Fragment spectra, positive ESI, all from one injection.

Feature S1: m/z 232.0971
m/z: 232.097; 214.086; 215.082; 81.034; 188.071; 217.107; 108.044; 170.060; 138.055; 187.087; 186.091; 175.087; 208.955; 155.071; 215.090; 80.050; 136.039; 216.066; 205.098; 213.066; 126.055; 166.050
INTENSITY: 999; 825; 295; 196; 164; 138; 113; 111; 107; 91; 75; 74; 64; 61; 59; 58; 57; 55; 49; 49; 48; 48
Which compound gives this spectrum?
Ion formula C13H14NO3+; adduct and structure open. Observed at 38 s.
Peak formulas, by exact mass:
  m/z 80.050 C5H6N+
  m/z 81.034 C5H5O+
  m/z 108.044 C6H6NO+
  m/z 126.055 C6H8NO2+
  m/z 136.039 C7H6NO2+ loss of C6H8O
  m/z 138.055 C7H8NO2+ loss of C6H6O
  m/z 155.071 C8H11O3+ loss of C5H3N
  m/z 166.050 C8H8NO3+ loss of C5H6
  m/z 170.060 C11H8NO+ loss of C2H6O2
  m/z 186.091 C12H12NO+ loss of CH2O2
  m/z 188.071 C11H10NO2+ loss of C2H4O
  m/z 214.086 C13H12NO2+ loss of H2O
  m/z 216.066 C12H10NO3+ loss of CH4
  m/z 232.097 C13H14NO3+ (precursor)

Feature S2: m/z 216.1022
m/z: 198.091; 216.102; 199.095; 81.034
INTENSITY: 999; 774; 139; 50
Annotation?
Likely formula C13H13NO2 ([M+H]+, ion C13H14NO2+). Observed at 40 s.
Peak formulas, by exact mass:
  m/z 81.034 C5H5O+
  m/z 198.091 C13H12NO+ loss of H2O
  m/z 216.102 C13H14NO2+ (precursor)

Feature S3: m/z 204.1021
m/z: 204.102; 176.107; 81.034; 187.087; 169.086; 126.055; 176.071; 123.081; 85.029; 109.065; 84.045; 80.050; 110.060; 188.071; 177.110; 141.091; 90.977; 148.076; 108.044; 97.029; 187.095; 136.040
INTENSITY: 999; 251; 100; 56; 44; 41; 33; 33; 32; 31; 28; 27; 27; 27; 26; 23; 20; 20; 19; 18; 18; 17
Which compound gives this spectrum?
Ion formula C12H14NO2+; adduct and structure open. Observed at 48 s.
Peak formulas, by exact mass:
  m/z 80.050 C5H6N+
  m/z 81.034 C5H5O+
  m/z 84.045 C4H6NO+
  m/z 85.029 C4H5O2+
  m/z 97.029 C5H5O2+
  m/z 108.044 C6H6NO+ loss of C6H8O
  m/z 109.065 C7H9O+ loss of C5H5NO
  m/z 110.060 C6H8NO+ loss of C6H6O
  m/z 123.081 C8H11O+ loss of C4H3NO
  m/z 126.055 C6H8NO2+ loss of C6H6
  m/z 136.040 C7H6NO2+ loss of C5H8
  m/z 148.076 C9H10NO+ loss of C3H4O
  m/z 176.071 C10H10NO2+ loss of C2H4
  m/z 176.107 C11H14NO+ loss of CO
  m/z 188.071 C11H10NO2+ loss of CH4
  m/z 204.102 C12H14NO2+ (precursor)

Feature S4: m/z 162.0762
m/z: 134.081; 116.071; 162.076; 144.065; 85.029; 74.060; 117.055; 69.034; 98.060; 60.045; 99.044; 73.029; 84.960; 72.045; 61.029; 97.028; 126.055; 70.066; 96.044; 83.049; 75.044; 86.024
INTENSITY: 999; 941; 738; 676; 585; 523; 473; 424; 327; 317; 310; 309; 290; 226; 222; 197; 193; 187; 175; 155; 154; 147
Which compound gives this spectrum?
Unassigned. Observed at 49 s.

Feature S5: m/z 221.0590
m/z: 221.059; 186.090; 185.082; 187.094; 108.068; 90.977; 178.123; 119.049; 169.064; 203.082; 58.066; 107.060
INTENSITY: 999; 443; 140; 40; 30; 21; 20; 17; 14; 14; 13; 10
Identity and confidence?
Likely formula C10H9ClN4 ([M+H]+, ion C10H10ClN4+). Observed at 50 s.
Peak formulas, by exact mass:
  m/z 185.082 C10H9N4+ loss of HCl
  m/z 186.090 C10H10N4+•
  m/z 221.059 C10H10ClN4+ (precursor)
Ranked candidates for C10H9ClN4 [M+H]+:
  4-N-(5-chloropyrimidin-2-yl)benzene-1,4-diamine, Nc1ccc(Nc2ncc(Cl)cn2)cc1, p=0.27
  Nc1ccc(Nc2nccc(Cl)n2)cc1 (in silico), p=0.12
  4-N-(6-chloropyridazin-3-yl)benzene-1,4-diamine, Nc1ccc(Nc2ccc(Cl)nn2)cc1, p=0.03
  none of these, p=0.58

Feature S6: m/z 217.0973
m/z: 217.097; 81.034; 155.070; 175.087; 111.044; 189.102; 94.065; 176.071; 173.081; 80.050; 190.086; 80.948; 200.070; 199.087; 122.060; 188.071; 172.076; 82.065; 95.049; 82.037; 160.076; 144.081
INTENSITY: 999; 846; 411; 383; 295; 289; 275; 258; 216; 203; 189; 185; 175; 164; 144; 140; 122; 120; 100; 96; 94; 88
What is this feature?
Ion formula C12H13N2O2+; adduct and structure open. Observed at 67 s.
Peak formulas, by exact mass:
  m/z 80.050 C5H6N+
  m/z 81.034 C5H5O+
  m/z 82.065 C5H8N+
  m/z 94.065 C6H8N+
  m/z 95.049 C6H7O+
  m/z 111.044 C6H7O2+
  m/z 122.060 C7H8NO+ loss of C5H5NO
  m/z 144.081 C10H10N+ loss of C2H3NO2
  m/z 160.076 C10H10NO+ loss of C2H3NO
  m/z 172.076 C11H10NO+ loss of CH3NO
  m/z 175.087 C10H11N2O+ loss of C2H2O
  m/z 176.071 C10H10NO2+ loss of C2H3N
  m/z 188.071 C11H10NO2+ loss of CH3N
  m/z 189.102 C11H13N2O+ loss of CO
  m/z 190.086 C11H12NO2+ loss of HCN
  m/z 199.087 C12H11N2O+ loss of H2O
  m/z 200.070 C12H10NO2+ loss of NH3
  m/z 217.097 C12H13N2O2+ (precursor)

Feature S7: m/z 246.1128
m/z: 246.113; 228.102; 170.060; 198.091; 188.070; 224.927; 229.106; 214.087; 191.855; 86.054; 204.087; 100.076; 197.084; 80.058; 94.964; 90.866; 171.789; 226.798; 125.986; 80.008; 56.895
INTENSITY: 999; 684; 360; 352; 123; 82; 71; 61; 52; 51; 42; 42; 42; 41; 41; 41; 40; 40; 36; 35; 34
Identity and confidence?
Ion formula C14H16NO3+; adduct and structure open. Observed at 78 s.
Peak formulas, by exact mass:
  m/z 100.076 C5H10NO+
  m/z 170.060 C11H8NO+ loss of C3H8O2
  m/z 188.070 C11H10NO2+ loss of C3H6O
  m/z 198.091 C13H12NO+ loss of CH4O2
  m/z 214.087 C13H12NO2+ loss of CH4O
  m/z 228.102 C14H14NO2+ loss of H2O
  m/z 246.113 C14H16NO3+ (precursor)

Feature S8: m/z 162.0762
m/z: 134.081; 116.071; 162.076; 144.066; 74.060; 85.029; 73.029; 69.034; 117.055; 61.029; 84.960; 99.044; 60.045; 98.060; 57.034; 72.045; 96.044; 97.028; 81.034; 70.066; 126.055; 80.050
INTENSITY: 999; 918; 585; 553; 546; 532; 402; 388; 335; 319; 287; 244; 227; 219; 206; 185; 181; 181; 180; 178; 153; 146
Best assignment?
No confident match or formula. Observed at 93 s.

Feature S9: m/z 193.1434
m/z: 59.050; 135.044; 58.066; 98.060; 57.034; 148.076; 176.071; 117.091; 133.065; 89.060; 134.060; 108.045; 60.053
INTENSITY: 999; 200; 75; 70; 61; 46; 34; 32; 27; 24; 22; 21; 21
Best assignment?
Likely formula C9H20O4 ([M+H]+, ion C9H21O4+). Observed at 121 s.
Peak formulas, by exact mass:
  m/z 57.034 C3H5O+
  m/z 59.050 C3H7O+
Ranked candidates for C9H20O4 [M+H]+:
  2-[2-(2-hydroxypropoxy)propoxy]propan-1-ol, CC(O)COC(C)COC(C)CO, p=0.34
  3-[3-(3-hydroxypropoxy)propoxy]propan-1-ol, OCCCOCCCOCCCO, p=0.28
  1-[2-(2-hydroxypropoxy)propoxy]propan-2-ol, CC(O)COCC(C)OCC(C)O, p=0.05
  none of these, p=0.33

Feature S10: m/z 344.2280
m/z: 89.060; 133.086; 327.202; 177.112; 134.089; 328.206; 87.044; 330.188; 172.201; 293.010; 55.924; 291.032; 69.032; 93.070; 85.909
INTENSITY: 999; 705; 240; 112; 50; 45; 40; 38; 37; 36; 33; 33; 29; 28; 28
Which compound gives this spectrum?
[M+NH4]+ of C14H30O8: heptaethylene glycol, OCCOCCOCCOCCOCCOCCOCCO, or an isomer much like it. Observed at 125 s.
Peak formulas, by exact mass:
  m/z 87.044 C4H7O2+
  m/z 89.060 C4H9O2+
  m/z 133.086 C6H13O3+
  m/z 177.112 C8H17O4+
  m/z 327.202 C14H31O8+ loss of NH3
Ranked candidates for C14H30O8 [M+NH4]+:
  heptaethylene glycol, OCCOCCOCCOCCOCCOCCOCCO, p=0.47
  none of these, p=0.53

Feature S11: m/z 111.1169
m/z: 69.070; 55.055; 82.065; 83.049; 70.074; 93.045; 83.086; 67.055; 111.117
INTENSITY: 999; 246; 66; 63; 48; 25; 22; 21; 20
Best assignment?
Ion formula C8H15+; adduct and structure open. Observed at 125 s.
Peak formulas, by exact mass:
  m/z 55.055 C4H7+ loss of C4H8
  m/z 69.070 C5H9+ loss of C3H6
  m/z 111.117 C8H15+ (precursor)

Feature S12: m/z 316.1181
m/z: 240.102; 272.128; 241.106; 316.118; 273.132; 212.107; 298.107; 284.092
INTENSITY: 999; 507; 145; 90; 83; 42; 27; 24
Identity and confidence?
Ion formula probably C17H18NO5+. Observed at 127 s.
Peak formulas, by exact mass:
  m/z 212.107 C14H14NO+
  m/z 240.102 C15H14NO2+ loss of C2H4O3
  m/z 272.128 C16H18NO3+ loss of CO2
  m/z 316.118 C17H18NO5+ (precursor)

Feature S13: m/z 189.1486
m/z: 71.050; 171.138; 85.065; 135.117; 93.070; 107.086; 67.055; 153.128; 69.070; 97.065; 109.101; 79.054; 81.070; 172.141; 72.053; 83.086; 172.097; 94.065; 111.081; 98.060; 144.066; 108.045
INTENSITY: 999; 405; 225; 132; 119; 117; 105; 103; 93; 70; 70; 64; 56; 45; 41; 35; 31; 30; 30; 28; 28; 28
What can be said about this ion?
Likely formula C10H20O3 ([M+H]+, ion C10H21O3+). Observed at 132 s.
Peak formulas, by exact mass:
  m/z 67.055 C5H7+
  m/z 69.070 C5H9+
  m/z 71.050 C4H7O+
  m/z 79.054 C6H7+
  m/z 81.070 C6H9+
  m/z 85.065 C5H9O+
  m/z 93.070 C7H9+ loss of C3H12O3
  m/z 97.065 C6H9O+ loss of C4H12O2
  m/z 107.086 C8H11+ loss of C2H10O3
  m/z 109.101 C8H13+ loss of C2H8O3
  m/z 135.117 C10H15+ loss of 3 H2O
  m/z 153.128 C10H17O+ loss of 2 H2O
  m/z 171.138 C10H19O2+ loss of H2O

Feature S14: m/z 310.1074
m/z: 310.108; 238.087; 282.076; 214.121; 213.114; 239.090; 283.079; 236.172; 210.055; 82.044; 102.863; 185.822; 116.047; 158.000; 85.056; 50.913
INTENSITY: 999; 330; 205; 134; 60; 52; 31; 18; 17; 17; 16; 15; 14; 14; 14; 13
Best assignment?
Unassigned. Observed at 136 s.

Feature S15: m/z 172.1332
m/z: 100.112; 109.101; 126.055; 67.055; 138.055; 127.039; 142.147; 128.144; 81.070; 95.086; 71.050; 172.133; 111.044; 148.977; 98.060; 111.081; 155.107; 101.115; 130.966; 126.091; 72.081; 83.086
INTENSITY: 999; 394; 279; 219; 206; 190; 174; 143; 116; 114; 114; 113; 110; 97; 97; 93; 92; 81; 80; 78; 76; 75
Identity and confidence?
Ion formula C9H18NO2+; adduct and structure open. Observed at 147 s.
Peak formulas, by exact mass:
  m/z 67.055 C5H7+
  m/z 71.050 C4H7O+
  m/z 81.070 C6H9+ loss of C3H9NO2
  m/z 83.086 C6H11+ loss of C3H7NO2
  m/z 95.086 C7H11+ loss of C2H7NO2
  m/z 109.101 C8H13+ loss of CH5NO2
  m/z 111.081 C7H11O+ loss of C2H7NO
  m/z 155.107 C9H15O2+ loss of NH3
  m/z 172.133 C9H18NO2+ (precursor)

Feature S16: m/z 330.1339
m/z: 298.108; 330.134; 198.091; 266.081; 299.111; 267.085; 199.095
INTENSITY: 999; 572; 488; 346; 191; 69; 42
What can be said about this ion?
Likely formula C18H19NO5 ([M+H]+, ion C18H20NO5+). Observed at 148 s.
Peak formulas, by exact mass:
  m/z 198.091 C13H12NO+
  m/z 266.081 C16H12NO3+ loss of C2H8O2
  m/z 298.108 C17H16NO4+ loss of CH4O
  m/z 330.134 C18H20NO5+ (precursor)

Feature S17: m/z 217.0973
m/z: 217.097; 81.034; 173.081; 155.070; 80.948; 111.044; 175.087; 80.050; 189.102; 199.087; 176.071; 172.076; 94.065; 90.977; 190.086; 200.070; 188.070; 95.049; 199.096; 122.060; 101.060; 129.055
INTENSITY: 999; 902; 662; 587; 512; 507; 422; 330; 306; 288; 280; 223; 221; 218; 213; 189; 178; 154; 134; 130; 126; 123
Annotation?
Ion formula C12H13N2O2+; adduct and structure open. Observed at 151 s.
Peak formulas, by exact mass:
  m/z 80.050 C5H6N+
  m/z 81.034 C5H5O+
  m/z 94.065 C6H8N+
  m/z 95.049 C6H7O+
  m/z 101.060 C5H9O2+
  m/z 111.044 C6H7O2+
  m/z 122.060 C7H8NO+ loss of C5H5NO
  m/z 172.076 C11H10NO+ loss of CH3NO
  m/z 175.087 C10H11N2O+ loss of C2H2O
  m/z 176.071 C10H10NO2+ loss of C2H3N
  m/z 188.070 C11H10NO2+ loss of CH3N
  m/z 189.102 C11H13N2O+ loss of CO
  m/z 190.086 C11H12NO2+ loss of HCN
  m/z 199.087 C12H11N2O+ loss of H2O
  m/z 200.070 C12H10NO2+ loss of NH3
  m/z 217.097 C12H13N2O2+ (precursor)

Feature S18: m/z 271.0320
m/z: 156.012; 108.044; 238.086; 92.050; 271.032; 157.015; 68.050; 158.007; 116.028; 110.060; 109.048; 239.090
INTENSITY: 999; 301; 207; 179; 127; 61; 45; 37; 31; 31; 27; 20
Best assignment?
Tentative: sulfamethizole (C9H10N4O2S2, [M+H]+), c1(S(=O)(=O)Nc2nnc(C)s2)ccc(N)cc1, or a close isomer. Observed at 151 s.
Peak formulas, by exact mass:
  m/z 92.050 C6H6N+
  m/z 108.044 C6H6NO+
  m/z 110.060 C6H8NO+
  m/z 116.028 C3H6N3S+
  m/z 156.012 C6H6NO2S+
  m/z 271.032 C9H11N4O2S2+ (precursor)

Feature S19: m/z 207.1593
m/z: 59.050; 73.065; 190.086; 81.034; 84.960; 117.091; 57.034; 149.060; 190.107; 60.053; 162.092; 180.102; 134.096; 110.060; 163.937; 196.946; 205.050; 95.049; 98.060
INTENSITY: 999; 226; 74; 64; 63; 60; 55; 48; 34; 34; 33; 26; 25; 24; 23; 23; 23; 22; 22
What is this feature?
Likely formula C10H22O4 ([M+H]+, ion C10H23O4+). Likely class: Organooxygen compounds. Observed at 152 s.
Peak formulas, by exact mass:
  m/z 57.034 C3H5O+
  m/z 59.050 C3H7O+
  m/z 73.065 C4H9O+
  m/z 81.034 C5H5O+
  m/z 117.091 C6H13O2+ loss of C4H10O2

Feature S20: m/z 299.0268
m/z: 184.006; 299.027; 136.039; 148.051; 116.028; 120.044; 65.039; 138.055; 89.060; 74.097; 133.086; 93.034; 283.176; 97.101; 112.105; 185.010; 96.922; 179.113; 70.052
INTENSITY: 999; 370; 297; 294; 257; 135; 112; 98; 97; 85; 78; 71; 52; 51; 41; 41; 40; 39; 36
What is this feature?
Level 3: related to the [M+H]+ ion of sulfamethizole, Cc1nnc(NS(=O)(=O)c2ccc(N)cc2)s1, with +CO (+27.9949 Da). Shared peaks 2, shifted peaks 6. That gives C10H10N4O3S2 ([M+H]+). Treat the relationship as a lead only. Observed at 153 s.
Peak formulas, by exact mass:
  m/z 65.039 C5H5+
  m/z 93.034 C6H5O+
  m/z 116.028 C3H6N3S+
  m/z 120.044 C7H6NO+
  m/z 136.039 C7H6NO2+
  m/z 138.055 C7H8NO2+
  m/z 148.051 C7H6N3O+
  m/z 184.006 C7H6NO3S+
  m/z 299.027 C10H11N4O3S2+ (precursor)

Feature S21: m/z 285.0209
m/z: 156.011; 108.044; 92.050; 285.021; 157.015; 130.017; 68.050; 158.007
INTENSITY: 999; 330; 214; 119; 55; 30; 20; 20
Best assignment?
Neutral formula C10H9ClN4O2S ([M+H]+); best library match Sulfachloropyridazine, SMILES Nc1ccc(S(=O)(=O)Nc2ccc(Cl)nn2)cc1. Ambiguous: Sulfaclozine (Nc1ccc(S(=O)(=O)Nc2cncc(Cl)n2)cc1) fits too. Observed at 158 s.
Peak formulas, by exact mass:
  m/z 68.050 C4H6N+
  m/z 92.050 C6H6N+
  m/z 108.044 C6H6NO+
  m/z 130.017 C4H5ClN3+
  m/z 156.011 C6H6NO2S+
  m/z 285.021 C10H10ClN4O2S+ (precursor)

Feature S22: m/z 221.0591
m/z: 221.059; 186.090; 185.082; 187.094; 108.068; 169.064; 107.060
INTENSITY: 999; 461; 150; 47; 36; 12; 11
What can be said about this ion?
Likely formula C10H9ClN4 ([M+H]+, ion C10H10ClN4+). Observed at 158 s.
Peak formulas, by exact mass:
  m/z 185.082 C10H9N4+ loss of HCl
  m/z 186.090 C10H10N4+•
  m/z 221.059 C10H10ClN4+ (precursor)
Ranked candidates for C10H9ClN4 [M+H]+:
  4-N-(6-chloropyridazin-3-yl)benzene-1,4-diamine, Nc1ccc(Nc2ccc(Cl)nn2)cc1, p=0.29
  4-N-(5-chloropyrimidin-2-yl)benzene-1,4-diamine, Nc1ccc(Nc2ncc(Cl)cn2)cc1, p=0.04
  Nc1ccc(Nc2nccc(Cl)n2)cc1 (in silico), p=0.03
  none of these, p=0.64

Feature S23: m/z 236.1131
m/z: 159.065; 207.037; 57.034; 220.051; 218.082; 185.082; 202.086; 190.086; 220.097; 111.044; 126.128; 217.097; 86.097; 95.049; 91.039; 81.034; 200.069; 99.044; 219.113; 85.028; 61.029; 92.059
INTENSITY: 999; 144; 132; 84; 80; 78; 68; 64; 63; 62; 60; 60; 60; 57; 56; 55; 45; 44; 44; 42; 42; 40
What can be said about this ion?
Ion formula C9H18NO6+; adduct and structure open. Observed at 162 s.
Peak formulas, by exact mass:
  m/z 57.034 C3H5O+
  m/z 61.029 C2H5O2+
  m/z 81.034 C5H5O+
  m/z 85.028 C4H5O2+
  m/z 86.097 C5H12N+
  m/z 91.039 C3H7O3+
  m/z 95.049 C6H7O+
  m/z 99.044 C5H7O2+
  m/z 111.044 C6H7O2+
  m/z 159.065 C7H11O4+ loss of C2H7NO2
Ranked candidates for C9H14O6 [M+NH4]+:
  triacetin, CC(=O)OCC(COC(C)=O)OC(C)=O, p=0.30
  none of these, p=0.70

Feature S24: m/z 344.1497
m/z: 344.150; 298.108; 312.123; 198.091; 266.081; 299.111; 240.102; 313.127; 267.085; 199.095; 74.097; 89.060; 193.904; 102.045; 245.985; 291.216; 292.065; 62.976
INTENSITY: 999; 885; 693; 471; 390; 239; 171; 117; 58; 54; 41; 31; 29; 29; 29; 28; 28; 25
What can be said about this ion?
Likely formula C19H21NO5 ([M+H]+, ion C19H22NO5+). Observed at 164 s.
Peak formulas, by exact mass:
  m/z 74.097 C4H12N+
  m/z 198.091 C13H12NO+
  m/z 240.102 C15H14NO2+
  m/z 266.081 C16H12NO3+ loss of C3H10O2
  m/z 298.108 C17H16NO4+ loss of C2H6O
  m/z 312.123 C18H18NO4+ loss of CH4O
  m/z 344.150 C19H22NO5+ (precursor)

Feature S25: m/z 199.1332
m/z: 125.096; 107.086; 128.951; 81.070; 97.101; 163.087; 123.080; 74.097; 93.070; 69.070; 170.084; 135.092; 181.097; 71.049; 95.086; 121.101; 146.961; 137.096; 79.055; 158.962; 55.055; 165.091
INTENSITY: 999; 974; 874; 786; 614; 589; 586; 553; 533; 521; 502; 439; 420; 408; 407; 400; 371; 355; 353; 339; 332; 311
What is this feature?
Ion formula C11H19O3+; adduct and structure open. Observed at 169 s.
Peak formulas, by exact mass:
  m/z 55.055 C4H7+
  m/z 69.070 C5H9+
  m/z 71.049 C4H7O+
  m/z 79.055 C6H7+
  m/z 81.070 C6H9+
  m/z 93.070 C7H9+
  m/z 95.086 C7H11+
  m/z 97.101 C7H13+
  m/z 107.086 C8H11+ loss of C3H8O3
  m/z 121.101 C9H13+ loss of C2H6O3
  m/z 123.080 C8H11O+ loss of C3H8O2
  m/z 125.096 C8H13O+ loss of C3H6O2
  m/z 137.096 C9H13O+ loss of C2H6O2
  m/z 165.091 C10H13O2+ loss of CH6O

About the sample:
MS platform: Q Exactive
This injection: run type: pooled QC; method: pooled QC mix
Accession: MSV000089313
